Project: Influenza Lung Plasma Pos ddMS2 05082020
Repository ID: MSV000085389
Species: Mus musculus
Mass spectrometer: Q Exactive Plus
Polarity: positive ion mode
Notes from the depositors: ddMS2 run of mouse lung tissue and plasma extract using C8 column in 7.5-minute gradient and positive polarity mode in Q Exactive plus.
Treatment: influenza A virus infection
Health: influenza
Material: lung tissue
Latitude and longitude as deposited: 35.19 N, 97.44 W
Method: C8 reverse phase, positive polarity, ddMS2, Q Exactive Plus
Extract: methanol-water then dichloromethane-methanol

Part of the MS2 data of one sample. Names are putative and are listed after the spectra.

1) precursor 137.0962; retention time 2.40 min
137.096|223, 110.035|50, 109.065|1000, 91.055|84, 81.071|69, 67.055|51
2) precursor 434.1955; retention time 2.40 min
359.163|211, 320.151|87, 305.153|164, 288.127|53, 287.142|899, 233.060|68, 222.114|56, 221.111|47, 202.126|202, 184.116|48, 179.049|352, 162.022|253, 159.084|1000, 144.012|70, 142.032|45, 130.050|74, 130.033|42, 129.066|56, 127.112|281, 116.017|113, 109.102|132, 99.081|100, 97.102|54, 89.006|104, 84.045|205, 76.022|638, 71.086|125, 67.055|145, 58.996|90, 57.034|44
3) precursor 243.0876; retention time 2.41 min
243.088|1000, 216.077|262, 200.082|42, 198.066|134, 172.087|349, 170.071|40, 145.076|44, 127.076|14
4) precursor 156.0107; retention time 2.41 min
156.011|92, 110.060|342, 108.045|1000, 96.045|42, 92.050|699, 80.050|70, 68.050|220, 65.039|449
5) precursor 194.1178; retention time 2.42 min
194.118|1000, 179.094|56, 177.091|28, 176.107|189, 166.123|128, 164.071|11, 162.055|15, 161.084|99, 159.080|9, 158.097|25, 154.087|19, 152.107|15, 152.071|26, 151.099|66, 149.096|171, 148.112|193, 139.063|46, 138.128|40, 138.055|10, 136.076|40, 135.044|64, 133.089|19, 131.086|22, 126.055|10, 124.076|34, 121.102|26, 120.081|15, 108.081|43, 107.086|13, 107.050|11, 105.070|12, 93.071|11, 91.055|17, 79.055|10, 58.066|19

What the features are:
1 (137.0962): Ion formula C9H13O+; adduct and structure open.
Fragment ions: 67.055 = C5H7+ (C4H6O lost); 81.071 = C6H9+ (C3H4O lost); 91.055 = C7H7+ (C2H6O lost); 109.065 = C7H9O+ (C2H4 lost); 137.096 = precursor
2 (434.1955): Ion C18H32N3O7S+, likely [M+H]+ of C18H31N3O7S; structure open. Class: Carboxylic acids and derivatives.
Possible structures for C18H31N3O7S [M+H]+ (probability): CCCCCC(=O)CCSCC(NC(=O)CCC(N)C(=O)O)C(=O)NCC(=O)O (in silico), p=21%; none of these, p=79%
Fragment ions: 57.034 = C3H5O+; 58.996 = C2H3S+; 67.055 = C5H7+; 71.086 = C5H11+; 76.022 = C2H6NS+; 84.045 = C4H6NO+; 89.006 = C3H5OS+; 97.102 = C7H13+; 99.081 = C6H11O+; 109.102 = C8H13+; 116.017 = C4H6NOS+; 127.112 = C8H15O+; 129.066 = C5H9N2O2+; 130.033 = C5H8NOS+; 130.050 = C5H8NO3+; 142.032 = C6H8NOS+; 144.012 = C5H6NO2S+; 159.084 = C8H15OS+; 162.022 = C5H8NO3S+; 179.049 = C5H11N2O3S+; 184.116 = C10H18NS+; 202.126 = C10H20NOS+; 221.111 = C12H17N2S+; 222.114 = C12H16NO3+; 233.060 = C8H13N2O4S+; 287.142 = C13H23N2O3S+; 288.127 = C13H22NO4S+; 305.153 = C13H25N2O4S+; 320.151 = C17H22NO5+; 359.163 = C16H27N2O5S+ (C2H5NO2 lost)
3 (243.0876): [M+H]+ of lumichrome (C12H10N4O2); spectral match. Cc1cc2nc3[nH]c(=O)[nH]c(=O)c3nc2cc1C.
Fragment ions: 145.076 = C9H9N2+ (C3H2N2O2 lost); 170.071 = C10H8N3+ (C2H3NO2 lost); 172.087 = C10H10N3+ (C2HNO2 lost); 198.066 = C11H8N3O+ (CH3NO lost); 200.082 = C11H10N3O+ (HNCO lost); 216.077 = C11H10N3O2+ (HCN lost); 243.088 = precursor
4 (156.0107): Ion formula C6H6NO2S+; adduct and structure open.
Fragment ions: 65.039 = C5H5+ (CHNO2S lost); 68.050 = C4H6N+ (C2O2S lost); 80.050 = C5H6N+ (CO2S lost); 92.050 = C6H6N+ (O2S lost); 96.045 = C5H6NO+ (COS lost); 108.045 = C6H6NO+ (OS lost); 156.011 = precursor
5 (194.1178): Ion C11H16NO2+, likely [M+H]+ of C11H15NO2; structure open.
Possible structures for C11H15NO2 [M+H]+ (probability): CC1=CC(C)(C)C(=O)C(=C(C)N)C1=O, p=10%; none of these, p=90%
Fragment ions: 58.066 = C3H8N+; 79.055 = C6H7+; 91.055 = C7H7+; 93.071 = C7H9+; 105.070 = C8H9+ (C3H7NO2 lost); 107.050 = C7H7O+ (C4H9NO lost); 107.086 = C8H11+ (C3H5NO2 lost); 108.081 = C7H10N+ (C4H6O2 lost); 120.081 = C8H10N+ (C3H6O2 lost); 121.102 = C9H13+ (C2H3NO2 lost); 124.076 = C7H10NO+ (C4H6O lost); 126.055 = C6H8NO2+ (C5H8 lost); 131.086 = C10H11+ (CH5NO2 lost); 135.044 = C8H7O2+ (C3H9N lost); 136.076 = C8H10NO+ (C3H6O lost); 138.055 = C7H8NO2+ (C4H8 lost); 138.128 = C9H16N+ (C2O2 lost); 139.063 = C7H9NO2+•; 148.112 = C10H14N+ (CH2O2 lost); 149.096 = C10H13O+ (CH3NO lost); 151.099 = C9H13NO+•; 152.071 = C8H10NO2+ (C3H6 lost); 152.107 = C9H14NO+ (C2H2O lost); 154.087 = C8H12NO2+ (C3H4 lost); 158.097 = C11H12N+ (2 H2O lost); 159.080 = C11H11O+ (H2O + NH3 lost); 161.084 = C10H11NO+•; 164.071 = C9H10NO2+ (C2H6 lost); 166.123 = C10H16NO+ (CO lost); 176.107 = C11H14NO+ (H2O lost); 177.091 = C11H13O2+ (NH3 lost); 179.094 = C10H13NO2+•; 194.118 = precursor
